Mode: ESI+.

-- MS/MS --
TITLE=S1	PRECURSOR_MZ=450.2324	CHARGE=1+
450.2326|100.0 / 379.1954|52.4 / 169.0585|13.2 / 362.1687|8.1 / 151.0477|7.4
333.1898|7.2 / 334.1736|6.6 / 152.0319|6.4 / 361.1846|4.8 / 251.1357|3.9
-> Ion C19H33N5NaO6+, likely [M+Na]+ of C19H33N5O6; structure open. tR 1.0 min.
Annotated peaks: 151.0477: C5H8N2NaO2+; 152.0319: C5H7NNaO3+; 169.0585: C5H10N2NaO3+; 333.1898: C15H26N4NaO3+ loss of C4H7NO3; 361.1846: C16H26N4NaO4+ loss of C3H7NO2; 362.1687: C16H25N3NaO5+ loss of C3H8N2O; 379.1954: C16H28N4NaO5+ loss of C3H5NO; 450.2326: C19H33N5NaO6+ (precursor)

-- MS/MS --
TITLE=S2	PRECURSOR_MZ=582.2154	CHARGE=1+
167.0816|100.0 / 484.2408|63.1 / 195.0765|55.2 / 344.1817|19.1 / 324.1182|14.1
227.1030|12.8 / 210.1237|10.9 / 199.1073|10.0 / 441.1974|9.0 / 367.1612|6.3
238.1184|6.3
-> Ion C21H37N5O12P+, likely [M+H]+ of C21H36N5O12P; structure open. tR 1.2 min.
Annotated peaks: 167.0816: C8H11N2O2+; 195.0765: C9H11N2O3+; 199.1073: C9H15N2O3+; 210.1237: C10H16N3O2+; 227.1030: C10H15N2O4+; 238.1184: C11H16N3O3+; 441.1974: C19H29N4O8+ loss of C2H8NO4P; 484.2408: C21H34N5O8+ loss of H3PO4

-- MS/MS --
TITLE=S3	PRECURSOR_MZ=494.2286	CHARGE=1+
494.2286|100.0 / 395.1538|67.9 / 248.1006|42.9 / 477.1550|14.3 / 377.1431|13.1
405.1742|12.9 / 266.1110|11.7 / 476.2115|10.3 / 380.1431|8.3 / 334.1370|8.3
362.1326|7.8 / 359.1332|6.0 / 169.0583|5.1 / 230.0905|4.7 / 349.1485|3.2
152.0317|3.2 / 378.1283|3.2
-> No annotation. tR 1.2 min.

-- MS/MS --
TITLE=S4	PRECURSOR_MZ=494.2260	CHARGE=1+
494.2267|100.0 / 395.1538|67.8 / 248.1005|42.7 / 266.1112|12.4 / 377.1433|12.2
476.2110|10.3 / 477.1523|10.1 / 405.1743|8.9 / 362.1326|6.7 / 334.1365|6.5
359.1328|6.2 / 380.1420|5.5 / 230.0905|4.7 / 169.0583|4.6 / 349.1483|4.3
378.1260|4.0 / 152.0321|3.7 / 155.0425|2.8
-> Unassigned. tR 1.2 min.

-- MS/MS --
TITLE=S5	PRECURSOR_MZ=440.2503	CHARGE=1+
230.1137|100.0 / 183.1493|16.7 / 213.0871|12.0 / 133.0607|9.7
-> Ion C20H34N5O6+, likely [M+H]+ of C20H33N5O6; structure open. tR 1.1 min.
Annotated peaks: 133.0607: C4H9N2O3+; 183.1493: C10H19N2O+; 213.0871: C9H13N2O4+; 230.1137: C9H16N3O4+
Ranked candidates for C20H33N5O6 [M+H]+: CCC(C)C(NC(=O)C1CCCN1)C(=O)N1CCCC1C(=O)NC(CC(N)=O)C(=O)O (in silico): 0.13; CC(C)CC(NC(=O)C1CCCN1)C(=O)N1CCCC1C(=O)NC(CC(N)=O)C(=O)O (in silico): 0.09; none of these: 0.78

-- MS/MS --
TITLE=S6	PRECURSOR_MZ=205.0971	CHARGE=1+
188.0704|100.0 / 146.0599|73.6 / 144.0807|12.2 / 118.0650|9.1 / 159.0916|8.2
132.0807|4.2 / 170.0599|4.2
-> Neutral formula C11H12N2O2 ([M+H]+); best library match Tryptophan, SMILES NC(Cc1c[nH]c2ccccc12)C(=O)O. Could also be O=C(O)CNCc1c[nH]c2ccccc12. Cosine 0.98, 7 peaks. tR 1.1 min.
Annotated peaks: 118.0650: C8H8N+ loss of C3H5NO2; 132.0807: C9H10N+ loss of C2H3NO2; 144.0807: C10H10N+ loss of CH3NO2; 146.0599: C9H8NO+ loss of C2H5NO; 159.0916: C10H11N2+ loss of CH2O2; 170.0599: C11H8NO+ loss of H2O + NH3; 188.0704: C11H10NO2+ loss of NH3

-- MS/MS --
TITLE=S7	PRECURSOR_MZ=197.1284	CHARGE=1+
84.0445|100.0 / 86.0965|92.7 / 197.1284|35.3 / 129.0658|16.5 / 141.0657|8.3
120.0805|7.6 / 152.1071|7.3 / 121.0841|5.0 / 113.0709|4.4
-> The ion is C10H17N2O2+. tR 1.2 min.
Annotated peaks: 84.0445: C4H6NO+ loss of C6H11NO; 86.0965: C5H12N+ loss of C5H5NO2; 113.0709: C5H9N2O+ loss of C5H8O; 120.0805: C8H10N+ loss of C2H7NO2; 129.0658: C5H9N2O2+ loss of C5H8; 141.0657: C6H9N2O2+ loss of C4H8; 152.1071: C9H14NO+ loss of CH3NO; 197.1284: C10H17N2O2+ (precursor)

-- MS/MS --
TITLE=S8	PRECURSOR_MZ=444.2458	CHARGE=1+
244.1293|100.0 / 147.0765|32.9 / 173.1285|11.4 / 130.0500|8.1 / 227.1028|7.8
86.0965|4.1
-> Ion C19H34N5O7+, likely [M+H]+ of C19H33N5O7; structure open. tR 1.0 min.
Annotated peaks: 86.0965: C5H12N+; 130.0500: C5H8NO3+; 147.0765: C5H11N2O3+; 173.1285: C8H17N2O2+; 227.1028: C10H15N2O4+; 244.1293: C10H18N3O4+
Ranked candidates for C19H33N5O7 [M+H]+: CCC(C)C(NC(=O)C(N)CO)C(=O)N1CCCC1C(=O)NC(CCC(N)=O)C(=O)O (in silico): 0.13; CC(C)CC(NC(=O)C(N)CO)C(=O)N1CCCC1C(=O)NC(CCC(N)=O)C(=O)O (in silico): 0.06; none of these: 0.81

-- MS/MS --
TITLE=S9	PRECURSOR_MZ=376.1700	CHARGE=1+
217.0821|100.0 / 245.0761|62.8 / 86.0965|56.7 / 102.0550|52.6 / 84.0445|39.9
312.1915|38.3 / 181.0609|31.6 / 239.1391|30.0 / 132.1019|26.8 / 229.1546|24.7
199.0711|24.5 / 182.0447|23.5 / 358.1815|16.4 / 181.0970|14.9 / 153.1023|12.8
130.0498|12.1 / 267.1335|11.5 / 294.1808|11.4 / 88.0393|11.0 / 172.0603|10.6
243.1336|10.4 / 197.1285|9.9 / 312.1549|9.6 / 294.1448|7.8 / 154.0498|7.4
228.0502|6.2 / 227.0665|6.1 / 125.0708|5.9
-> Ion C15H26N3O8+, likely [M+H]+ of C15H25N3O8; structure open. tR 1.2 min.
Annotated peaks: 84.0445: C4H6NO+; 86.0965: C5H12N+; 88.0393: C3H6NO2+; 102.0550: C4H8NO2+; 125.0708: C6H9N2O+; 130.0498: C5H8NO3+; 132.1019: C6H14NO2+; 153.1023: C8H13N2O+; 154.0498: C7H8NO3+; 172.0603: C7H10NO4+; 181.0609: C8H9N2O3+ loss of C7H17NO5; 181.0970: C9H13N2O2+ loss of C6H13NO6; 182.0447: C8H8NO4+ loss of C7H18N2O4; 197.1285: C10H17N2O2+ loss of C5H9NO6; 199.0711: C8H11N2O4+ loss of C7H15NO4; 217.0821: C8H13N2O5+ loss of C7H13NO3; 227.0665: C9H11N2O5+ loss of C6H15NO3; 228.0502: C9H10NO6+ loss of C6H16N2O2; 229.1546: C11H21N2O3+ loss of C4H5NO5; 239.1391: C12H19N2O3+ loss of C3H7NO5; 243.1336: C11H19N2O4+ loss of C4H7NO4; 245.0761: C9H13N2O6+ loss of C6H13NO2; 267.1335: C13H19N2O4+ loss of C2H7NO4; 294.1448: C14H20N3O4+ loss of CH6O4; 312.1549: C14H22N3O5+ loss of CH2O2 + H2O

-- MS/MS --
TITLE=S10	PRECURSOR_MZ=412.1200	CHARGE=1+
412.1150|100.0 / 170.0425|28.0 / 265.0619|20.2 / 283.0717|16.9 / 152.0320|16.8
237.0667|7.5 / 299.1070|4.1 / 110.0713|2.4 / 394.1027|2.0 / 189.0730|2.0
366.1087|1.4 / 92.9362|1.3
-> Unknown. tR 1.1 min.

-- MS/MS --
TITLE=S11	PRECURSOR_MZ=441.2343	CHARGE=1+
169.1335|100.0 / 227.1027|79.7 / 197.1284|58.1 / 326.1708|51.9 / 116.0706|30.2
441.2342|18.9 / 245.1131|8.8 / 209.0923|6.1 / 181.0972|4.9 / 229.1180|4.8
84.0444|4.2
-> Ion C20H33N4O7+, likely [M+H]+ of C20H32N4O7; structure open. tR 1.2 min.
Annotated peaks: 84.0444: C4H6NO+; 116.0706: C5H10NO2+; 169.1335: C9H17N2O+; 181.0972: C9H13N2O2+; 197.1284: C10H17N2O2+; 209.0923: C10H13N2O3+; 227.1027: C10H15N2O4+; 229.1180: C10H17N2O4+; 245.1131: C10H17N2O5+ loss of C10H16N2O2; 326.1708: C15H24N3O5+ loss of C5H9NO2; 441.2342: C20H33N4O7+ (precursor)
Ranked candidates for C20H32N4O7 [M+H]+: CC(C)C(NC(=O)C1CCCN1)C(=O)NC(CCC(=O)O)C(=O)N1CCCC1C(=O)O (in silico): 0.22; none of these: 0.78

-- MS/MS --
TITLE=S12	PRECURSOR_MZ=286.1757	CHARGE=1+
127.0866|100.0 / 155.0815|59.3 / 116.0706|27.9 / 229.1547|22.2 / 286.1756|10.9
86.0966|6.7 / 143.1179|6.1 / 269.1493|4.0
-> Ion C13H24N3O4+, likely [M+H]+ of C13H23N3O4; structure open. Likely class: Polypeptides. tR 1.3 min.
Annotated peaks: 86.0966: C5H12N+; 116.0706: C5H10NO2+ loss of C8H14N2O2; 127.0866: C6H11N2O+ loss of C7H13NO3; 143.1179: C7H15N2O+ loss of C6H9NO3; 155.0815: C7H11N2O2+ loss of C6H13NO2; 229.1547: C11H21N2O3+ loss of C2H3NO; 269.1493: C13H21N2O4+ loss of NH3; 286.1756: C13H24N3O4+ (precursor)
Ranked candidates for C13H23N3O4 [M+H]+: Gly-Pro-Ile, CCC(C)C(NC(=O)C1CCCN1C(=O)CN)C(=O)O: 0.20; Gly-Pro-Leu, CC(C)CC(NC(=O)C1CCCN1C(=O)CN)C(=O)O: 0.17; none of these: 0.63

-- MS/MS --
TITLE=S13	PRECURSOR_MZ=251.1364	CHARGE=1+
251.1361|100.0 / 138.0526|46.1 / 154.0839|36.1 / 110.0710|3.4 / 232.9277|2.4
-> Ion C11H20N2NaO3+, likely [M+Na]+ of C11H20N2O3; structure open. tR 1.2 min.
Annotated peaks: 138.0526: C5H9NNaO2+ loss of C6H11NO; 154.0839: C6H13NNaO2+ loss of C5H7NO; 251.1361: C11H20N2NaO3+ (precursor)
Ranked candidates for C11H20N2O3 [M+Na]+: Leucylproline, CC(C)CC(N)C(=O)N1CCCC1C(=O)O: 0.20; H-Ile-Pro-OH, CCC(C)C(N)C(=O)N1CCCC1C(=O)O: 0.13; Pro-ile, CCC(C)C(NC(=O)C1CCCN1)C(=O)O: 0.05; none of these: 0.62

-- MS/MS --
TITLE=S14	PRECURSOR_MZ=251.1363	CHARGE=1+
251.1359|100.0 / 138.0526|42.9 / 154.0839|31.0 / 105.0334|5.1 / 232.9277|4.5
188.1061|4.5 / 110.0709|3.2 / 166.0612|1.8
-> Ion C11H20N2NaO3+, likely [M+Na]+ of C11H20N2O3; structure open. tR 1.3 min.
Annotated peaks: 105.0334: C7H5O+ loss of C4H15N2NaO2; 138.0526: C5H9NNaO2+ loss of C6H11NO; 154.0839: C6H13NNaO2+ loss of C5H7NO; 251.1359: C11H20N2NaO3+ (precursor)
Ranked candidates for C11H20N2O3 [M+Na]+: Leucylproline, CC(C)CC(N)C(=O)N1CCCC1C(=O)O: 0.20; H-Ile-Pro-OH, CCC(C)C(N)C(=O)N1CCCC1C(=O)O: 0.13; Pro-ile, CCC(C)C(NC(=O)C1CCCN1)C(=O)O: 0.05; none of these: 0.62

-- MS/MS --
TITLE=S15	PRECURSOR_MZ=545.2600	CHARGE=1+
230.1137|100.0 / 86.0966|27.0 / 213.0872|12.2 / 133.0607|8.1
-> Unknown. tR 1.1 min.

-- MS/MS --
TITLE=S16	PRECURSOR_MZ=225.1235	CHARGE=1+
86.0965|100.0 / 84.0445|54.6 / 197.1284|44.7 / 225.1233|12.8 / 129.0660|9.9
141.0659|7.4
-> The ion is C11H17N2O3+. tR 1.3 min.
Annotated peaks: 84.0445: C4H6NO+ loss of C7H11NO2; 86.0965: C5H12N+ loss of C6H5NO3; 129.0660: C5H9N2O2+ loss of C6H8O; 141.0659: C6H9N2O2+ loss of C5H8O; 197.1284: C10H17N2O2+ loss of CO; 225.1233: C11H17N2O3+ (precursor)

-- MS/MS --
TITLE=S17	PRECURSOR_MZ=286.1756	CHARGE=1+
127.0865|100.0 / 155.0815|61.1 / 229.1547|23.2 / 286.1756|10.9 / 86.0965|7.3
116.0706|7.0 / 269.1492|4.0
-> The ion is C13H24N3O4+. Likely class: Polypeptides. tR 1.2 min.
Annotated peaks: 86.0965: C5H12N+; 116.0706: C5H10NO2+ loss of C8H14N2O2; 127.0865: C6H11N2O+ loss of C7H13NO3; 155.0815: C7H11N2O2+ loss of C6H13NO2; 229.1547: C11H21N2O3+ loss of C2H3NO; 269.1492: C13H21N2O4+ loss of NH3; 286.1756: C13H24N3O4+ (precursor)

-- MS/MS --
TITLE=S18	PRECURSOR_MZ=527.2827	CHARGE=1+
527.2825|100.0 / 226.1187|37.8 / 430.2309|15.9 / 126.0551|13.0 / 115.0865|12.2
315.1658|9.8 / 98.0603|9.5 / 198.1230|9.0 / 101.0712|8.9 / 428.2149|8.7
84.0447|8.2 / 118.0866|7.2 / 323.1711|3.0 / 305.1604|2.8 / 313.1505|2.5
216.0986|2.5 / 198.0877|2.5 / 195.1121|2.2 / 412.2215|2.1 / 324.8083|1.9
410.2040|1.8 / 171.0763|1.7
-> Ion C23H39N6O8+, likely [M+H]+ of C23H38N6O8; structure open. tR 1.1 min.
Annotated peaks: 84.0447: C4H6NO+; 98.0603: C5H8NO+; 101.0712: C4H9N2O+; 115.0865: C5H11N2O+; 118.0866: C5H12NO2+; 126.0551: C6H8NO2+; 171.0763: C7H11N2O3+; 195.1121: C10H15N2O2+; 198.0877: C8H12N3O3+; 198.1230: C9H16N3O2+; 216.0986: C8H14N3O4+; 226.1187: C10H16N3O3+; 313.1505: C13H21N4O5+; 315.1658: C13H23N4O5+; 410.2040: C18H28N5O6+ loss of C5H11NO2; 428.2149: C18H30N5O7+ loss of C5H9NO; 527.2825: C23H39N6O8+ (precursor)
Ranked candidates for C23H38N6O8 [M+H]+: CC(C)C(NC(=O)C(CO)NC(=O)C(CCC(N)=O)NC(=O)C1CCCN1C(=O)C1CCCN1)C(=O)O (in silico): 0.21; none of these: 0.79

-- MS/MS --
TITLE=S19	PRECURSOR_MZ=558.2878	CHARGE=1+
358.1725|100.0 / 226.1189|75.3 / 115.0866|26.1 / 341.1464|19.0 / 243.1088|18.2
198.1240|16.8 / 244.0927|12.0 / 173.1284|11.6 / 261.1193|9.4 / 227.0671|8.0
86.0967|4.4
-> Ion C23H40N7O9+, likely [M+H]+ of C23H39N7O9; structure open. tR 1.1 min.
Annotated peaks: 86.0967: C5H12N+; 115.0866: C5H11N2O+; 173.1284: C8H17N2O2+; 198.1240: C9H16N3O2+; 226.1189: C10H16N3O3+; 243.1088: C9H15N4O4+; 244.0927: C9H14N3O5+; 261.1193: C9H17N4O5+; 341.1464: C14H21N4O6+; 358.1725: C14H24N5O6+
Ranked candidates for C23H39N7O9 [M+H]+: CC(C)CC(NC(=O)C(N)CO)C(=O)N1CCCC1C(=O)NC(CCC(N)=O)C(=O)NC(CC(N)=O)C(=O)O: 0.16; CCC(C)C(NC(=O)C(N)CO)C(=O)N1CCCC1C(=O)NC(CCC(N)=O)C(=O)NC(CC(N)=O)C(=O)O (in silico): 0.09; none of these: 0.75

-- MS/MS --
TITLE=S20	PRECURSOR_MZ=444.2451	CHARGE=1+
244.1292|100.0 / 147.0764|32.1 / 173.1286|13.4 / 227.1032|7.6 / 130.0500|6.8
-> Ion C19H34N5O7+, likely [M+H]+ of C19H33N5O7; structure open. tR 1.1 min.
Annotated peaks: 130.0500: C5H8NO3+; 147.0764: C5H11N2O3+; 173.1286: C8H17N2O2+; 227.1032: C10H15N2O4+; 244.1292: C10H18N3O4+
Ranked candidates for C19H33N5O7 [M+H]+: CCC(C)C(NC(=O)C(N)CO)C(=O)N1CCCC1C(=O)NC(CCC(N)=O)C(=O)O (in silico): 0.13; CC(C)CC(NC(=O)C(N)CO)C(=O)N1CCCC1C(=O)NC(CCC(N)=O)C(=O)O (in silico): 0.06; none of these: 0.81

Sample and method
Listed for the study as a whole: Pseudomonas, Bacillus
Acquired on: Q Exactive
Study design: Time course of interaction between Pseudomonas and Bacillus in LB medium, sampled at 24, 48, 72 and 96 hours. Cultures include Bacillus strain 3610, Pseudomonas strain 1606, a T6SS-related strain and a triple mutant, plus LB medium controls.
Medium: LB
Time: 96 hours
Dataset: Pseud Bac timecourse
